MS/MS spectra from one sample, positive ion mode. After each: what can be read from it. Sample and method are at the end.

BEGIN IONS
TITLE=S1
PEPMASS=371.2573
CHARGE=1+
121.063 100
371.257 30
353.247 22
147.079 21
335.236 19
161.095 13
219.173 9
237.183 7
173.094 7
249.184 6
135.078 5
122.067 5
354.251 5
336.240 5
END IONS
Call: The ion is C24H35O3+. Likely class: Steroids and steroid derivatives. Observed at 5.6 min.
Peak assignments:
  m/z 121.063 C8H9O+
  m/z 135.078 C9H11O+
  m/z 147.079 C10H11O+
  m/z 161.095 C11H13O+
  m/z 173.094 C12H13O+
  m/z 219.173 C15H23O+
  m/z 237.183 C15H25O2+
  m/z 249.184 C16H25O2+
  m/z 335.236 C24H31O+ (2 H2O lost)
  m/z 353.247 C24H33O2+ (H2O lost)
  m/z 371.257 precursor

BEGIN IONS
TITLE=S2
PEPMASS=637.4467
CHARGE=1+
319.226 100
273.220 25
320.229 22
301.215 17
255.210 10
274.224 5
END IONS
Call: The ion is C40H61O6+. Observed at 5.3 min.
Peak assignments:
  m/z 255.210 C19H27+
  m/z 273.220 C19H29O+
  m/z 301.215 C20H29O2+
  m/z 319.226 C20H31O3+

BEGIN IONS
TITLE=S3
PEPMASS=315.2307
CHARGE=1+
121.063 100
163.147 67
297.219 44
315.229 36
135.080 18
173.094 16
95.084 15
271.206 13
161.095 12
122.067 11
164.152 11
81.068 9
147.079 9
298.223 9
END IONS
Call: C21H31O2+; most likely C21H30O2 as [M+H]+. No structure assigned. Likely class: Steroids and steroid derivatives. Observed at 4.8 min.
Peak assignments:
  m/z 81.068 C6H9+
  m/z 95.084 C7H11+
  m/z 121.063 C8H9O+
  m/z 135.080 C9H11O+
  m/z 147.079 C10H11O+
  m/z 161.095 C11H13O+
  m/z 163.147 C12H19+
  m/z 173.094 C12H13O+
  m/z 271.206 C19H27O+ (C2H4O lost)
  m/z 297.219 C21H29O+ (H2O lost)
Chance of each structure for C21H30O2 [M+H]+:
  CC(O)C1CCC2C3CCC4=CC(=O)C=CC4(C)C3CCC12C (in silico): 0.11
  CCC1(O)CCC2C3CCC4=CC(=O)C=CC4(C)C3CCC21C: 0.06
  none of these: 0.83

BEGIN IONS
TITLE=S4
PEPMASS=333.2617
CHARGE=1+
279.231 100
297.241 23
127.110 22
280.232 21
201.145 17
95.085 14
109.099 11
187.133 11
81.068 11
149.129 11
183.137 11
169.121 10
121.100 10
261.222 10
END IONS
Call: C18H37O5+; most likely C18H36O5 as [M+H]+. No structure assigned. Likely class: Fatty Acyls. Observed at 4.7 min.
Peak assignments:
  m/z 95.085 C7H11+
  m/z 109.099 C8H13+
  m/z 121.100 C9H13+
  m/z 127.110 C8H15O+
  m/z 169.121 C10H17O2+
  m/z 183.137 C11H19O2+
  m/z 279.231 C18H31O2+ (3 H2O lost)
  m/z 297.241 C18H33O3+ (2 H2O lost)
Chance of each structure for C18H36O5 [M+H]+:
  10,11,12-trihydroxyoctadecanoic acid, CCCCCCC(O)C(O)C(O)CCCCCCCCC(=O)O: 0.09
  9,11,12-trihydroxyoctadecanoic acid, CCCCCCC(O)C(O)CC(O)CCCCCCCC(=O)O: 0.04
  9,10,12-trihydroxyoctadecanoic acid, CCCCCCC(O)CC(O)C(O)CCCCCCCC(=O)O: 0.04
  Isophloionolic acid, O=C(O)CCCCCCCC(O)C(O)CCCCCCCCO: 0.03
  none of these: 0.80

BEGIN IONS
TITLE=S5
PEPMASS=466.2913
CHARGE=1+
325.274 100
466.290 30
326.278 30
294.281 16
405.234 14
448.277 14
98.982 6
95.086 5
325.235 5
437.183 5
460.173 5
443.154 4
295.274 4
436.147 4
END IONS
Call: Level 3: LPE 17:1 | C22H44NO7P | [M+H]+. Observed at 5.7 min.
Peak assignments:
  m/z 95.086 C7H11+
  m/z 325.235 C19H33O4+
  m/z 325.274 C20H37O3+
  m/z 405.234 C20H38O6P+ (C2H7NO lost)
  m/z 448.277 C22H43NO6P+ (H2O lost)
  m/z 466.290 precursor

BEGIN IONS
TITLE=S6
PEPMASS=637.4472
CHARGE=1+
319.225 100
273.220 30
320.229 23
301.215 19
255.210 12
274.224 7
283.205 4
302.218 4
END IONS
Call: The ion is C40H61O6+. Observed at 5.3 min.
Peak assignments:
  m/z 255.210 C19H27+
  m/z 273.220 C19H29O+
  m/z 283.205 C20H27O+
  m/z 301.215 C20H29O2+
  m/z 319.225 C20H31O3+

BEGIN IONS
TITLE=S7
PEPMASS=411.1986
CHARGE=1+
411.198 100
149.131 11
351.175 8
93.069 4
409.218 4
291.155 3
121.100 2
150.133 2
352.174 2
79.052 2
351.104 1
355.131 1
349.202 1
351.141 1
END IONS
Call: C19H32NaO8+; most likely C19H32O8 as [M+Na]+. No structure assigned. Likely class: Carboxylic acids and derivatives. Observed at 5.2 min.
Peak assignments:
  m/z 93.069 C7H9+
  m/z 121.100 C9H13+
  m/z 149.131 C11H17+
  m/z 351.141 C16H24NaO7+ (C3H8O lost)
  m/z 351.175 C17H28NaO6+ (C2H4O2 lost)
  m/z 411.198 precursor

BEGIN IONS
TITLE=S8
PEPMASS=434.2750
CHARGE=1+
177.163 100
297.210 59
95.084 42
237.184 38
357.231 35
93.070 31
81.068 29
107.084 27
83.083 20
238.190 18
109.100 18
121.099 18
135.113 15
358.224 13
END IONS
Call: C21H40NO8+; most likely C21H36O8 as [M+NH4]+. No structure assigned. Likely class: Carboxylic acids and derivatives. Observed at 5.7 min.
Peak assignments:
  m/z 81.068 C6H9+
  m/z 93.070 C7H9+
  m/z 95.084 C7H11+
  m/z 107.084 C8H11+
  m/z 109.100 C8H13+
  m/z 121.099 C9H13+
  m/z 177.163 C13H21+
  m/z 237.184 C15H25O2+
Chance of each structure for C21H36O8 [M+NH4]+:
  [7-acetyloxy-4,4-bis(3-acetyloxypropyl)heptyl] acetate, CC(=O)OCCCC(CCCOC(C)=O)(CCCOC(C)=O)CCCOC(C)=O: 0.07
  [(2S,3S,4R)-2,3,4-triacetyloxytridecyl] acetate, CCCCCCCCCC(OC(C)=O)C(OC(C)=O)C(COC(C)=O)OC(C)=O: 0.05
  none of these: 0.88

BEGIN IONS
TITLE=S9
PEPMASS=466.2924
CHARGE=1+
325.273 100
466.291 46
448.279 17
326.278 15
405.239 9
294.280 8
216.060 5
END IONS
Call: Level 3: LPE 17:1 | C22H44NO7P | [M+H]+. Observed at 5.7 min.
Peak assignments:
  m/z 216.060 C5H15NO6P+
  m/z 325.273 C20H37O3+
  m/z 405.239 C20H38O6P+ (C2H7NO lost)
  m/z 448.279 C22H43NO6P+ (H2O lost)
  m/z 466.291 precursor

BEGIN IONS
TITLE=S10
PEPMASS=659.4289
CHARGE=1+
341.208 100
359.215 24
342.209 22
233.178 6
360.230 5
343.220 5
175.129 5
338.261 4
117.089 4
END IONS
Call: The ion is C40H60NaO6+. Observed at 5.3 min.
Peak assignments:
  m/z 117.089 C6H13O2+
  m/z 343.220 C20H32NaO3+
  m/z 359.215 C20H32NaO4+

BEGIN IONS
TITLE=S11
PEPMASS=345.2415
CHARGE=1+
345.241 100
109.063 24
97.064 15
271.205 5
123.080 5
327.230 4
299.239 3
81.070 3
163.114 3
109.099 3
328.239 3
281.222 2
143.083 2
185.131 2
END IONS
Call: The ion is C22H33O3+. Likely class: Steroids and steroid derivatives. Observed at 5.3 min.
Peak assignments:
  m/z 81.070 C6H9+
  m/z 97.064 C6H9O+
  m/z 109.063 C7H9O+
  m/z 123.080 C8H11O+
  m/z 143.083 C11H11+
  m/z 185.131 C14H17+
  m/z 271.205 C19H27O+ (C3H6O2 lost)
  m/z 327.230 C22H31O2+ (H2O lost)
  m/z 345.241 precursor

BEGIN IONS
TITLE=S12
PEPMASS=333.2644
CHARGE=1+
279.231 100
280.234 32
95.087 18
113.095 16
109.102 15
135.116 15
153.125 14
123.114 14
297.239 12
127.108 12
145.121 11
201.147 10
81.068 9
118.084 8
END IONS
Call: C18H37O5+; most likely C18H36O5 as [M+H]+. No structure assigned. Likely class: Fatty Acyls. Observed at 4.7 min.
Peak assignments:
  m/z 81.068 C6H9+
  m/z 113.095 C7H13O+
  m/z 135.116 C10H15+
  m/z 145.121 C8H17O2+
  m/z 153.125 C10H17O+
  m/z 201.147 C11H21O3+
  m/z 279.231 C18H31O2+ (3 H2O lost)
  m/z 297.239 C18H33O3+ (2 H2O lost)
Chance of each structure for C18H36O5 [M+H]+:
  10,11,12-trihydroxyoctadecanoic acid, CCCCCCC(O)C(O)C(O)CCCCCCCCC(=O)O: 0.09
  9,11,12-trihydroxyoctadecanoic acid, CCCCCCC(O)C(O)CC(O)CCCCCCCC(=O)O: 0.04
  9,10,12-trihydroxyoctadecanoic acid, CCCCCCC(O)CC(O)C(O)CCCCCCCC(=O)O: 0.04
  Isophloionolic acid, O=C(O)CCCCCCCC(O)C(O)CCCCCCCCO: 0.03
  none of these: 0.80

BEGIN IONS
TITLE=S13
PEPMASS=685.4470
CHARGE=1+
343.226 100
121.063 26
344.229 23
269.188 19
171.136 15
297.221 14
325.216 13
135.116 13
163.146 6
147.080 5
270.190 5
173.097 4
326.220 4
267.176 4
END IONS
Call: The ion is C44H61O6+. Likely class: Steroids and steroid derivatives. Observed at 5.0 min.
Peak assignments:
  m/z 121.063 C8H9O+
  m/z 135.116 C10H15+
  m/z 147.080 C10H11O+
  m/z 163.146 C12H19+
  m/z 171.136 C10H19O2+
  m/z 269.188 C19H25O+
  m/z 297.221 C21H29O+
  m/z 325.216 C22H29O2+
  m/z 343.226 C22H31O3+

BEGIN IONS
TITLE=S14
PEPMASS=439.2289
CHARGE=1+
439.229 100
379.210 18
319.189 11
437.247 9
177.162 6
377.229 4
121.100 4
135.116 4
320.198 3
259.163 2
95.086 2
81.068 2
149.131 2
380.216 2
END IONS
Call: C21H36NaO8+; most likely C21H36O8 as [M+Na]+. No structure assigned. Likely class: Carboxylic acids and derivatives. Observed at 5.7 min.
Peak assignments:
  m/z 95.086 C7H11+
  m/z 121.100 C9H13+
  m/z 135.116 C10H15+
  m/z 149.131 C11H17+
  m/z 177.162 C13H21+
  m/z 259.163 C15H24NaO2+
  m/z 319.189 C19H27O4+
  m/z 377.229 C20H34NaO5+ (CH2O3 lost)
  m/z 379.210 C21H31O6+ (H5NaO2 lost)
  m/z 439.229 precursor

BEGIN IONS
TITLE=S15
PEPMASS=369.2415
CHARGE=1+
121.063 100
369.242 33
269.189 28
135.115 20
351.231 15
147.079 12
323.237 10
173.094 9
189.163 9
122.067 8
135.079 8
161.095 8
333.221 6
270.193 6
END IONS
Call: The ion is C24H33O3+. Likely class: Steroids and steroid derivatives. Observed at 5.5 min.
Peak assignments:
  m/z 121.063 C8H9O+
  m/z 135.079 C9H11O+
  m/z 135.115 C10H15+
  m/z 147.079 C10H11O+
  m/z 161.095 C11H13O+
  m/z 173.094 C12H13O+
  m/z 189.163 C14H21+
  m/z 269.189 C19H25O+
  m/z 323.237 C23H31O+ (CH2O2 lost)
  m/z 333.221 C24H29O+ (2 H2O lost)
  m/z 351.231 C24H31O2+ (H2O lost)
  m/z 369.242 precursor

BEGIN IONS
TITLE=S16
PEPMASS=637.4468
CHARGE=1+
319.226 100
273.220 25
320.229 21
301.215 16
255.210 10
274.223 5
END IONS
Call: The ion is C40H61O6+. Observed at 5.3 min.
Peak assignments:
  m/z 255.210 C19H27+
  m/z 273.220 C19H29O+
  m/z 301.215 C20H29O2+
  m/z 319.226 C20H31O3+

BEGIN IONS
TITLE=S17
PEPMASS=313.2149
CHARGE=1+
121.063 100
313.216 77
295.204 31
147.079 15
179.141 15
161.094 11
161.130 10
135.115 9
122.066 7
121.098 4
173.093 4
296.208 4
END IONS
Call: C21H29O2+; most likely C21H28O2 as [M+H]+. No structure assigned. Observed at 5.1 min.
Peak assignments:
  m/z 121.063 C8H9O+
  m/z 135.115 C10H15+
  m/z 147.079 C10H11O+
  m/z 161.094 C11H13O+
  m/z 161.130 C12H17+
  m/z 179.141 C12H19O+
  m/z 295.204 C21H27O+ (H2O lost)
  m/z 313.216 precursor
Chance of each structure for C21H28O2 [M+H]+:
  Delta(1)-progesterone, CC(=O)C1CCC2C3CCC4=CC(=O)C=CC4(C)C3CCC12C: 0.48
  CCCC12CCC3C(CCC4=CC(=O)C=CC43C)C1CCC2=O: 0.05
  18-hydroxypregna-1,4,20-trien-3-one, C=CC1CCC2C3CCC4=CC(=O)C=CC4(C)C3CCC12CO: 0.05
  none of these: 0.42

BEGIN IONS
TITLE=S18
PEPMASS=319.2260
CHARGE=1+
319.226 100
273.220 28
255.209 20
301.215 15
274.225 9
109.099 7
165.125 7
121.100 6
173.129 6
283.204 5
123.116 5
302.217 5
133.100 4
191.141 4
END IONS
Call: C20H30O3, [M+H]+: Steviol or an isomer (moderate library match). C=C1CC23CCC4C(C)(C(=O)O)CCCC4(C)C2CCC1(O)C3. Class: Lipids and lipid-like molecules > Prenol lipids. Observed at 5.3 min.
Peak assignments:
  m/z 109.099 C8H13+
  m/z 121.100 C9H13+
  m/z 123.116 C9H15+
  m/z 133.100 C10H13+
  m/z 165.125 C11H17O+
  m/z 191.141 C13H19O+
  m/z 255.209 C19H27+ (CH2O2 + H2O lost)
  m/z 273.220 C19H29O+ (CH2O2 lost)
  m/z 283.204 C20H27O+ (2 H2O lost)
  m/z 301.215 C20H29O2+ (H2O lost)
  m/z 319.226 precursor

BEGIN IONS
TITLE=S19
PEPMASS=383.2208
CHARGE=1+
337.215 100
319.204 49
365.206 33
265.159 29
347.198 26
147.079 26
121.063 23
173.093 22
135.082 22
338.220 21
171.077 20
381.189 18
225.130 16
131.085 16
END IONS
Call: The ion is C24H31O4+. Likely class: Steroids and steroid derivatives. Observed at 4.5 min.
Peak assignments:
  m/z 121.063 C8H9O+
  m/z 131.085 C10H11+
  m/z 147.079 C10H11O+
  m/z 173.093 C12H13O+
  m/z 319.204 C23H27O+ (CH2O2 + H2O lost)
  m/z 337.215 C23H29O2+ (CH2O2 lost)
  m/z 347.198 C24H27O2+ (2 H2O lost)
  m/z 365.206 C24H29O3+ (H2O lost)
Chance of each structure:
  CC(C=CC(=O)O)C1CCC2C3C(O)CC4=CC(=O)C=CC4(C)C3CC(O)C12C as [M+H-H2O]+: 0.10
  CC(C=CC(=O)O)C1CCC2C3CCC4=CC(=O)C=CC4(C)C3CC(=O)C12C as [M+H]+ (in silico): 0.09
  none of these: 0.81

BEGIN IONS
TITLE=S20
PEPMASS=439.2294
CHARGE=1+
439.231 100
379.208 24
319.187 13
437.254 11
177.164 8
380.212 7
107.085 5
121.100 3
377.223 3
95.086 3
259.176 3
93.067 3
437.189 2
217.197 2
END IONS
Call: C21H36NaO8+; most likely C21H36O8 as [M+Na]+. No structure assigned. Likely class: Carboxylic acids and derivatives. Observed at 5.7 min.
Peak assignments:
  m/z 95.086 C7H11+
  m/z 107.085 C8H11+
  m/z 121.100 C9H13+
  m/z 177.164 C13H21+
  m/z 439.231 precursor

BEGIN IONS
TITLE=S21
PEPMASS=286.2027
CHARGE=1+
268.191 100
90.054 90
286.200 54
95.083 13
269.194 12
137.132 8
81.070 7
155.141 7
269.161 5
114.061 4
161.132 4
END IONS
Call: The ion is C15H28NO4+. Likely class: Carboxylic acids and derivatives. Observed at 4.6 min.
Peak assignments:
  m/z 81.070 C6H9+
  m/z 90.054 C3H8NO2+
  m/z 137.132 C10H17+
  m/z 155.141 C10H19O+
  m/z 161.132 C12H17+
  m/z 268.191 C15H26NO3+ (H2O lost)
  m/z 286.200 precursor

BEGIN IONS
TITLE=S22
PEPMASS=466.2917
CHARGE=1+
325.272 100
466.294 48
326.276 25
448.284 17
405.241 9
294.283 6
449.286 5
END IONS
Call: lysophosphatidylethanolamine; LPE 17:1; C22H44NO7P; [M+H]+. Observed at 5.7 min.
Peak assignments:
  m/z 325.272 C20H37O3+
  m/z 466.294 precursor

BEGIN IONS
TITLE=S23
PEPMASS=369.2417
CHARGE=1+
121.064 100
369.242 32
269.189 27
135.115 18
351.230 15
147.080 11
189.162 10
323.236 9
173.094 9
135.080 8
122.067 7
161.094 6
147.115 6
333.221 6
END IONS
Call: The ion is C24H33O3+. Likely class: Steroids and steroid derivatives. Observed at 5.5 min.
Peak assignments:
  m/z 121.064 C8H9O+
  m/z 135.080 C9H11O+
  m/z 135.115 C10H15+
  m/z 147.080 C10H11O+
  m/z 147.115 C11H15+
  m/z 161.094 C11H13O+
  m/z 173.094 C12H13O+
  m/z 189.162 C14H21+
  m/z 269.189 C19H25O+
  m/z 323.236 C23H31O+ (CH2O2 lost)
  m/z 333.221 C24H29O+ (2 H2O lost)
  m/z 351.230 C24H31O2+ (H2O lost)
  m/z 369.242 precursor

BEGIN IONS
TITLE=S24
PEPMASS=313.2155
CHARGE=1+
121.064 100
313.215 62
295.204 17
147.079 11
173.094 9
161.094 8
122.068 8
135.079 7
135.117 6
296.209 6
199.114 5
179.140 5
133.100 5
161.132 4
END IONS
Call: C21H29O2+; most likely C21H28O2 as [M+H]+. No structure assigned. Observed at 5.2 min.
Peak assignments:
  m/z 121.064 C8H9O+
  m/z 133.100 C10H13+
  m/z 135.079 C9H11O+
  m/z 135.117 C10H15+
  m/z 147.079 C10H11O+
  m/z 161.094 C11H13O+
  m/z 161.132 C12H17+
  m/z 173.094 C12H13O+
  m/z 179.140 C12H19O+
  m/z 295.204 C21H27O+ (H2O lost)
  m/z 313.215 precursor
Chance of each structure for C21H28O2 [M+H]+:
  Delta(1)-progesterone, CC(=O)C1CCC2C3CCC4=CC(=O)C=CC4(C)C3CCC12C: 0.48
  CCCC12CCC3C(CCC4=CC(=O)C=CC43C)C1CCC2=O: 0.05
  18-hydroxypregna-1,4,20-trien-3-one, C=CC1CCC2C3CCC4=CC(=O)C=CC4(C)C3CCC12CO: 0.05
  none of these: 0.42

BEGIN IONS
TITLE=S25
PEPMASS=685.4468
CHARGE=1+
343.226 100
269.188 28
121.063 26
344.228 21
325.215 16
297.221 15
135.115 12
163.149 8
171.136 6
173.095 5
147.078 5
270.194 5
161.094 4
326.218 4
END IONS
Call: The ion is C44H61O6+. Likely class: Steroids and steroid derivatives. Observed at 5.0 min.
Peak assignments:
  m/z 121.063 C8H9O+
  m/z 135.115 C10H15+
  m/z 147.078 C10H11O+
  m/z 161.094 C11H13O+
  m/z 171.136 C10H19O2+
  m/z 173.095 C12H13O+
  m/z 269.188 C19H25O+
  m/z 297.221 C21H29O+
  m/z 325.215 C22H29O2+
  m/z 343.226 C22H31O3+

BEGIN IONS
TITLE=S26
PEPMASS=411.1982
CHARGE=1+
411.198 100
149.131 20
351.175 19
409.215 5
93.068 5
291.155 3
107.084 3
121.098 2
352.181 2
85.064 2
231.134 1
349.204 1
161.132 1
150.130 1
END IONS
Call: C19H32NaO8+; most likely C19H32O8 as [M+Na]+. No structure assigned. Likely class: Carboxylic acids and derivatives. Observed at 5.2 min.
Peak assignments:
  m/z 85.064 C5H9O+
  m/z 93.068 C7H9+
  m/z 107.084 C8H11+
  m/z 149.131 C11H17+
  m/z 161.132 C12H17+
  m/z 231.134 C13H20NaO2+
  m/z 351.175 C17H28NaO6+ (C2H4O2 lost)
  m/z 411.198 precursor

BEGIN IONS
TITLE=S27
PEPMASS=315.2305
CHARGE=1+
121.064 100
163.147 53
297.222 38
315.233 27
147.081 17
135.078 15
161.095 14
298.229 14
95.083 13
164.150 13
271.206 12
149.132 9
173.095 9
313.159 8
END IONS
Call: C21H31O2+; most likely C21H30O2 as [M+H]+. No structure assigned. Likely class: Steroids and steroid derivatives. Observed at 4.8 min.
Peak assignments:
  m/z 121.064 C8H9O+
  m/z 149.132 C11H17+
  m/z 161.095 C11H13O+
  m/z 163.147 C12H19+
  m/z 173.095 C12H13O+
  m/z 271.206 C19H27O+ (C2H4O lost)
Chance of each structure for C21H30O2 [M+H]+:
  CC(O)C1CCC2C3CCC4=CC(=O)C=CC4(C)C3CCC12C (in silico): 0.11
  CCC1(O)CCC2C3CCC4=CC(=O)C=CC4(C)C3CCC21C: 0.06
  none of these: 0.83

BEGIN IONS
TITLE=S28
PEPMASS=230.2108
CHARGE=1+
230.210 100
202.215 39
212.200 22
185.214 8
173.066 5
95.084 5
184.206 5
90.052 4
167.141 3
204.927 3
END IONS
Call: C13H28NO2+; most likely C13H27NO2 as [M+H]+. No structure assigned. Observed at 5.1 min.
Peak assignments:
  m/z 95.084 C7H11+
  m/z 167.141 C11H19O+ (C2H9NO lost)
  m/z 184.206 C12H26N+ (CH2O2 lost)
  m/z 202.215 C12H28NO+ (CO lost)
  m/z 212.200 C13H26NO+ (H2O lost)
  m/z 230.210 precursor

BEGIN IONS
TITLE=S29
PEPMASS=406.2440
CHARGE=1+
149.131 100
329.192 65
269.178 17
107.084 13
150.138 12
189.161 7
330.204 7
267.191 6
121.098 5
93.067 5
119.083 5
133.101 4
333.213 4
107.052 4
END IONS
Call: C19H36NO8+; most likely C19H32O8 as [M+NH4]+. No structure assigned. Likely class: Carboxylic acids and derivatives. Observed at 5.2 min.
Peak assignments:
  m/z 107.084 C8H11+
  m/z 133.101 C10H13+
  m/z 149.131 C11H17+
  m/z 189.161 C14H21+
  m/z 329.192 C17H29O6+ (C2H7NO2 lost)

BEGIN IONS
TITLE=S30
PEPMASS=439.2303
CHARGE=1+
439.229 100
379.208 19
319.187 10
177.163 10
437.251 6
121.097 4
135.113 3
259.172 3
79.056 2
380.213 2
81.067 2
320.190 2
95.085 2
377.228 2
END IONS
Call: C21H36NaO8+; most likely C21H36O8 as [M+Na]+. No structure assigned. Likely class: Carboxylic acids and derivatives. Observed at 5.7 min.
Peak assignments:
  m/z 95.085 C7H11+
  m/z 177.163 C13H21+
  m/z 377.228 C20H34NaO5+ (CH2O3 lost)
  m/z 439.229 precursor

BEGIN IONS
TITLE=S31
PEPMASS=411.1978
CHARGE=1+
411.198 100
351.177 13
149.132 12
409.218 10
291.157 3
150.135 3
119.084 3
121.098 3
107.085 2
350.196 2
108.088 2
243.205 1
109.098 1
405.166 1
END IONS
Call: C19H32NaO8+; most likely C19H32O8 as [M+Na]+. No structure assigned. Likely class: Carboxylic acids and derivatives. Observed at 5.2 min.
Peak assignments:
  m/z 107.085 C8H11+
  m/z 119.084 C9H11+
  m/z 149.132 C11H17+
  m/z 411.198 precursor

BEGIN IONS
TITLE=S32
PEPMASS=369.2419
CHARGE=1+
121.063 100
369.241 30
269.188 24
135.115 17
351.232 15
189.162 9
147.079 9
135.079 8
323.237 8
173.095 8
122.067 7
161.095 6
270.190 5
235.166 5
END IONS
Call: The ion is C24H33O3+. Likely class: Steroids and steroid derivatives. Observed at 5.5 min.
Peak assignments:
  m/z 121.063 C8H9O+
  m/z 135.079 C9H11O+
  m/z 135.115 C10H15+
  m/z 147.079 C10H11O+
  m/z 161.095 C11H13O+
  m/z 173.095 C12H13O+
  m/z 189.162 C14H21+
  m/z 235.166 C15H23O2+
  m/z 269.188 C19H25O+
  m/z 369.241 precursor

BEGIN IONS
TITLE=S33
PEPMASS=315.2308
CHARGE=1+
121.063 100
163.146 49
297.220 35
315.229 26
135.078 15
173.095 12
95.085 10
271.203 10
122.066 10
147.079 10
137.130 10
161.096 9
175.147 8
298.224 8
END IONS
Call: C21H31O2+; most likely C21H30O2 as [M+H]+. No structure assigned. Likely class: Steroids and steroid derivatives. Observed at 4.8 min.
Peak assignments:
  m/z 95.085 C7H11+
  m/z 121.063 C8H9O+
  m/z 137.130 C10H17+
  m/z 147.079 C10H11O+
  m/z 161.096 C11H13O+
  m/z 163.146 C12H19+
  m/z 173.095 C12H13O+
  m/z 175.147 C13H19+
  m/z 271.203 C19H27O+ (C2H4O lost)
  m/z 297.220 C21H29O+ (H2O lost)
  m/z 315.229 precursor
Chance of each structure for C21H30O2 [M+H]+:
  CC(O)C1CCC2C3CCC4=CC(=O)C=CC4(C)C3CCC12C (in silico): 0.11
  CCC1(O)CCC2C3CCC4=CC(=O)C=CC4(C)C3CCC21C: 0.06
  none of these: 0.83

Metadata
Sample origin: Homo sapiens
Instrument: maXis impact HD
Extract: 90% ethanol-water
Material: stool (fecal swab)
Method: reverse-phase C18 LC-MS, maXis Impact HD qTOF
Title: American Gut Phase 1 - Metabolomics
